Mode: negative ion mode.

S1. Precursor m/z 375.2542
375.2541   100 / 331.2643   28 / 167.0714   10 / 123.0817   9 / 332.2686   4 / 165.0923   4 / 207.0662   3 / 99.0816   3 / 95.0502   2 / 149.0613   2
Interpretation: C23H35O4-; most likely C23H36O4 as [M-H]-. No structure assigned. (p = 0.99). Energy setting: 27.5.
Peak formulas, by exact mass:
- 95.0502 C6H7O-
- 99.0816 C6H11O-
- 123.0817 C8H11O-
- 149.0613 C9H9O2-
- 165.0923 C10H13O2-
- 167.0714 C9H11O3-
- 207.0662 C11H11O4-
- 331.2643 C22H35O2- loss of CO2
- 375.2541 precursor

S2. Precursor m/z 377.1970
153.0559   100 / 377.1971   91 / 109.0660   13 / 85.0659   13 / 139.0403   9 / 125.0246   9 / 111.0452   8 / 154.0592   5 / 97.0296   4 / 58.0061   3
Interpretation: C21H29O6-; most likely C21H30O6 as [M-H]-. No structure assigned. (p = 0.98). Energy setting: 27.5.
Peak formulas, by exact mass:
- 85.0659 C5H9O-
- 109.0660 C7H9O-
- 111.0452 C6H7O2-
- 125.0246 C6H5O3-
- 139.0403 C7H7O3-
- 153.0559 C8H9O3-
- 377.1971 precursor

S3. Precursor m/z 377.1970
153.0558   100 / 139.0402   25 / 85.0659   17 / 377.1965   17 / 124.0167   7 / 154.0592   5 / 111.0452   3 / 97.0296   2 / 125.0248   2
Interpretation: C21H29O6-; most likely C21H30O6 as [M-H]-. No structure assigned. (p = 0.98). Energy setting: 27.5.
Peak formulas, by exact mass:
- 85.0659 C5H9O-
- 139.0402 C7H7O3-
- 153.0558 C8H9O3-
- 377.1965 precursor

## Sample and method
Organism listed for the study: Syzygium hancei
Acquired on: Q Exactive
Dataset: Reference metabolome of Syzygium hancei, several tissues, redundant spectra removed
